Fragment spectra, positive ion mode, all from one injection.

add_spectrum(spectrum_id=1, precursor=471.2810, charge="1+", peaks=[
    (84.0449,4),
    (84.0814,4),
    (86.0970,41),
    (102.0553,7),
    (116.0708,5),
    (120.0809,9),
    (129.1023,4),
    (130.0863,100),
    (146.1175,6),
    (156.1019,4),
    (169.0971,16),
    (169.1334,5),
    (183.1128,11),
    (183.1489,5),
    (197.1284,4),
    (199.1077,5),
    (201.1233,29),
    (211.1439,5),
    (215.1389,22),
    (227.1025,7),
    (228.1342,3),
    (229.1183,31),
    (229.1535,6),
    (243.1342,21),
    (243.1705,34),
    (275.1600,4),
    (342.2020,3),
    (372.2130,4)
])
Likely formula C22H38N4O7 ([M+H]+, ion C22H39N4O7+). (p = 0.93). Retention time: 5.0 min.
Peak formulas, by exact mass: 84.0449 C4H6NO+ | 86.0970 C5H12N+ | 102.0553 C4H8NO2+ | 116.0708 C5H10NO2+ | 130.0863 C6H12NO2+ | 146.1175 C7H16NO2+ | 169.0971 C8H13N2O2+ | 169.1334 C9H17N2O+ | 183.1128 C9H15N2O2+ | 183.1489 C10H19N2O+ | 199.1077 C9H15N2O3+ | 201.1233 C9H17N2O3+ | 211.1439 C11H19N2O2+ | 215.1389 C10H19N2O3+ | 227.1025 C10H15N2O4+ | 229.1183 C10H17N2O4+ | 243.1342 C11H19N2O4+ | 243.1705 C12H23N2O3+ | 372.2130 C17H30N3O6+ (C5H9NO lost)

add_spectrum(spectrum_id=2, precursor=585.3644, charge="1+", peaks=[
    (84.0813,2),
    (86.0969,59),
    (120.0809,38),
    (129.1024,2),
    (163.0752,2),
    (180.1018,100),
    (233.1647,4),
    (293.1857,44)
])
Ion formula C32H49N4O6+; adduct and structure open. Class: Carboxylic acids and derivatives. (p = 0.98). Retention time: 5.1 min.
Possible structures for C16H24N2O3 [2M+H]+ (probability): COC(=O)C(Cc1ccccc1)NC(=O)C(N)CC(C)C: 30% | methyl 2-(2-aminohexanoylamino)-3-phenylpropanoate, CCCCC(N)C(=O)NC(Cc1ccccc1)C(=O)OC: 4% | something else: 66%
Peak formulas, by exact mass: 86.0969 C5H12N+ | 180.1018 C10H14NO2+ | 293.1857 C16H25N2O3+

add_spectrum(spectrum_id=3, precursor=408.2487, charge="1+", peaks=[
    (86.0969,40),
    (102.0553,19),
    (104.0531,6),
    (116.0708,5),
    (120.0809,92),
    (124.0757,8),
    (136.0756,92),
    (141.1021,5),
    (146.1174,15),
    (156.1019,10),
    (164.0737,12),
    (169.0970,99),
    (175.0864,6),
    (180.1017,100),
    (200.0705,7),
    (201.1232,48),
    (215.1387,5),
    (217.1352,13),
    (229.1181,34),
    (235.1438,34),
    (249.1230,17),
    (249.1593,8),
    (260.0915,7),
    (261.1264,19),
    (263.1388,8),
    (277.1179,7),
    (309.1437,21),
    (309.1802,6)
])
Likely formula C21H33N3O5 ([M+H]+, ion C21H34N3O5+). Class: Polypeptides. (p = 0.96). Retention time: 5.0 min.
Possible structures for C21H33N3O5 [M+H]+ (probability): COC(=O)C(CC(C)C)NC(=O)C(NC(=O)C(N)Cc1ccc(O)cc1)C(C)C (in silico): 6% | CCC(C)C(NC(=O)C(NC(=O)C(N)Cc1ccc(O)cc1)C(C)C)C(=O)OC (in silico): 4% | something else: 90%
Peak formulas, by exact mass: 86.0969 C5H12N+ | 102.0553 C4H8NO2+ | 116.0708 C5H10NO2+ | 124.0757 C7H10NO+ | 136.0756 C8H10NO+ | 141.1021 C7H13N2O+ | 146.1174 C7H16NO2+ | 156.1019 C8H14NO2+ | 169.0970 C8H13N2O2+ | 175.0864 C10H11N2O+ | 180.1017 C10H14NO2+ | 200.0705 C12H10NO2+ | 201.1232 C9H17N2O3+ | 215.1387 C10H19N2O3+ | 229.1181 C10H17N2O4+ | 235.1438 C13H19N2O2+ | 249.1230 C13H17N2O3+ | 249.1593 C14H21N2O2+ | 263.1388 C14H19N2O3+ | 277.1179 C14H17N2O4+

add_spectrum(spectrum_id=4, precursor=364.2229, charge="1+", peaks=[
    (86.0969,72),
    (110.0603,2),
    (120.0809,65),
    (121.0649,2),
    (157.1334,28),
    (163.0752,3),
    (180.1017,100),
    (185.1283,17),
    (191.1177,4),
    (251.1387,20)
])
Likely formula C19H29N3O4 ([M+H]+, ion C19H30N3O4+). (p = 1.00). Retention time: 5.1 min.
Possible structures for C19H29N3O4 [M+H]+ (probability): COC(=O)C(Cc1ccccc1)NC(=O)C(C)NC(=O)C(N)CC(C)C (in silico): 14% | COC(=O)C(Cc1ccccc1)NC(=O)C(CC(C)C)NC(=O)C(C)N (in silico): 4% | something else: 82%
Peak formulas, by exact mass: 86.0969 C5H12N+ | 157.1334 C8H17N2O+ | 180.1017 C10H14NO2+ | 185.1283 C9H17N2O2+ | 251.1387 C13H19N2O3+

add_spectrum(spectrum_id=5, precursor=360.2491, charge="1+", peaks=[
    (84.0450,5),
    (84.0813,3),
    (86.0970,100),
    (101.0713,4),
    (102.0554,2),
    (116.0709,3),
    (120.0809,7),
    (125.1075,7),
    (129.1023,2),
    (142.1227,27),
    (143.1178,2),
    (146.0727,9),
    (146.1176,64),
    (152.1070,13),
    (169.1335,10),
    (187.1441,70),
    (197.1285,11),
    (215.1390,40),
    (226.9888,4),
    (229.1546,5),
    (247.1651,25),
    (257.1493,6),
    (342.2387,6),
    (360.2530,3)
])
Likely formula C17H33N3O5 ([M+H]+, ion C17H34N3O5+). Class: Polypeptides. (p = 0.97). Retention time: 5.1 min.
Peak formulas, by exact mass: 84.0450 C4H6NO+ | 86.0970 C5H12N+ | 101.0713 C4H9N2O+ | 125.1075 C7H13N2+ | 142.1227 C8H16NO+ | 146.1176 C7H16NO2+ | 152.1070 C9H14NO+ | 169.1335 C9H17N2O+ | 187.1441 C9H19N2O2+ | 197.1285 C10H17N2O2+ | 215.1390 C10H19N2O3+ | 229.1546 C11H21N2O3+ | 247.1651 C11H23N2O4+ | 257.1493 C12H21N2O4+ | 342.2387 C17H32N3O4+ (H2O lost) | 360.2530 C17H34N3O5+ (precursor)

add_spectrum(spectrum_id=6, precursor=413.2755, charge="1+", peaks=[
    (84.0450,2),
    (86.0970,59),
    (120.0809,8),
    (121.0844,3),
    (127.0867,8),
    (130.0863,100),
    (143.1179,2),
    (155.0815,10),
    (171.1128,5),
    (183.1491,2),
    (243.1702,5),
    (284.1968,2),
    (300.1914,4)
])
Ion formula C20H37N4O5+; adduct and structure open. Class: Polypeptides. Possibly formed in the source. (p = 1.00). Retention time: 5.1 min.
Peak formulas, by exact mass: 86.0970 C5H12N+ | 127.0867 C6H11N2O+ | 130.0863 C6H12NO2+ | 155.0815 C7H11N2O2+ | 171.1128 C8H15N2O2+ | 243.1702 C12H23N2O3+

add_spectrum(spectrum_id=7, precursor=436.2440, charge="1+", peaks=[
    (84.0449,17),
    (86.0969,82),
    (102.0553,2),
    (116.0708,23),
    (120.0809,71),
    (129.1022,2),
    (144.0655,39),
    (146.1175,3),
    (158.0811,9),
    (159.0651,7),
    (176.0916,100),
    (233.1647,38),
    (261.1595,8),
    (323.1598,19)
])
Likely formula C22H33N3O6 ([M+H]+, ion C22H34N3O6+). Class: Polypeptides. (p = 0.99). Retention time: 5.1 min.
Peak formulas, by exact mass: 84.0449 C4H6NO+ | 86.0969 C5H12N+ | 116.0708 C5H10NO2+ | 144.0655 C6H10NO3+ | 158.0811 C7H12NO3+ | 159.0651 C7H11O4+ | 176.0916 C7H14NO4+ | 233.1647 C14H21N2O+ | 261.1595 C15H21N2O2+

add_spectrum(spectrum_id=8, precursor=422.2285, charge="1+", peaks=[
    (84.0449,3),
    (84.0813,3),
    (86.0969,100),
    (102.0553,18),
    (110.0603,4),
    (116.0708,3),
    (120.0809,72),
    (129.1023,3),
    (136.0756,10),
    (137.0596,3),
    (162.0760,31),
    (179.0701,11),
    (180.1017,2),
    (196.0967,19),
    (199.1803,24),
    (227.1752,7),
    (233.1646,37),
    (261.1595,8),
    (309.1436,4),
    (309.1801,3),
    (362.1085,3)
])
Likely formula C21H31N3O6 ([M+H]+, ion C21H32N3O6+). (p = 0.98). Retention time: 5.0 min.
Peak formulas, by exact mass: 86.0969 C5H12N+ | 102.0553 C4H8NO2+ | 136.0756 C8H10NO+ | 162.0760 C6H12NO4+ | 179.0701 C10H11O3+ | 196.0967 C10H14NO3+ | 199.1803 C11H23N2O+ | 227.1752 C12H23N2O2+ | 233.1646 C14H21N2O+ | 261.1595 C15H21N2O2+

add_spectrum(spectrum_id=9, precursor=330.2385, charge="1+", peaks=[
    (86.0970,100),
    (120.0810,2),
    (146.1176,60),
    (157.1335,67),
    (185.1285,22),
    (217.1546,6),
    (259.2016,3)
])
Likely formula C16H31N3O4 ([M+H]+, ion C16H32N3O4+). Class: Polypeptides. (p = 0.99). Retention time: 5.1 min.
Peak formulas, by exact mass: 86.0970 C5H12N+ | 146.1176 C7H16NO2+ | 157.1335 C8H17N2O+ | 185.1285 C9H17N2O2+ | 217.1546 C10H21N2O3+

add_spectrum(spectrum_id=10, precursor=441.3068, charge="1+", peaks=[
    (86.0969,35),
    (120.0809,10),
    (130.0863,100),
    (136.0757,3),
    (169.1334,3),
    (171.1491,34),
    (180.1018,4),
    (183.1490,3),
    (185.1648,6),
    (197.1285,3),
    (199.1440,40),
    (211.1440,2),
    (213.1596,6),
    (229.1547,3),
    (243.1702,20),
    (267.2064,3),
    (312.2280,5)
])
Likely formula C22H40N4O5 ([M+H]+, ion C22H41N4O5+). (p = 0.96). Retention time: 5.1 min.
Peak formulas, by exact mass: 86.0969 C5H12N+ | 130.0863 C6H12NO2+ | 171.1491 C9H19N2O+ | 180.1018 C10H14NO2+ | 185.1648 C10H21N2O+ | 199.1440 C10H19N2O2+ | 213.1596 C11H21N2O2+ | 243.1702 C12H23N2O3+ | 312.2280 C16H30N3O3+

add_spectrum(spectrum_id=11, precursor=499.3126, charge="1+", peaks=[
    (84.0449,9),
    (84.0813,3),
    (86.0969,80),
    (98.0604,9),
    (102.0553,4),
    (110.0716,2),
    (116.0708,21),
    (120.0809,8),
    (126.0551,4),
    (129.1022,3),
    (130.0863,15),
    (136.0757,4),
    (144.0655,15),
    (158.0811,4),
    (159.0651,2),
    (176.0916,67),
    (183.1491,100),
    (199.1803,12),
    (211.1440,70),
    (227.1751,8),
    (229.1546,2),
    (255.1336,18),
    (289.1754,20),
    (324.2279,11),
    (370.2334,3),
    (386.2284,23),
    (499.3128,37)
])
Likely formula C24H42N4O7 ([M+H]+, ion C24H43N4O7+). Class: Polypeptides. (p = 0.99). Retention time: 5.1 min.
Peak formulas, by exact mass: 84.0449 C4H6NO+ | 86.0969 C5H12N+ | 98.0604 C5H8NO+ | 116.0708 C5H10NO2+ | 130.0863 C6H12NO2+ | 144.0655 C6H10NO3+ | 176.0916 C7H14NO4+ | 183.1491 C10H19N2O+ | 199.1803 C11H23N2O+ | 211.1440 C11H19N2O2+ | 227.1751 C12H23N2O2+ | 255.1336 C12H19N2O4+ | 289.1754 C13H25N2O5+ | 324.2279 C17H30N3O3+ | 386.2284 C18H32N3O6+ | 499.3128 C24H43N4O7+ (precursor)

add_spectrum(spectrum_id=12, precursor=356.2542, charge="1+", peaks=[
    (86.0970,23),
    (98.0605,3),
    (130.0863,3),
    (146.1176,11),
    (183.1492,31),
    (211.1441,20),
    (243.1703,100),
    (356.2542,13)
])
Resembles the [M+H]+ spectrum of diprotin A (CCC(C)C(N)C(=O)N1CCCC1C(=O)NC(C(=O)O)C(C)CC, m/z 342.2387); the precursor differs by +CH2. 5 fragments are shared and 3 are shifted. So [M+H]+ of C18H33N3O4. Treat the relationship as a lead only. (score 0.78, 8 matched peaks). Retention time: 5.2 min.
Peak formulas, by exact mass: 86.0970 C5H12N+ | 98.0605 C5H8NO+ | 130.0863 C6H12NO2+ | 146.1176 C7H16NO2+ | 183.1492 C10H19N2O+ | 211.1441 C11H19N2O2+ | 243.1703 C12H23N2O3+ | 356.2542 C18H34N3O4+ (precursor)

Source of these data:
Species named by the depositors: Lingulodinium
Mass spectrometer: Q Exactive
Sample: setting: coastal pier, red tide bloom; method: positive mode; material: seawater dissolved organic matter (PPL extracted)
Dataset: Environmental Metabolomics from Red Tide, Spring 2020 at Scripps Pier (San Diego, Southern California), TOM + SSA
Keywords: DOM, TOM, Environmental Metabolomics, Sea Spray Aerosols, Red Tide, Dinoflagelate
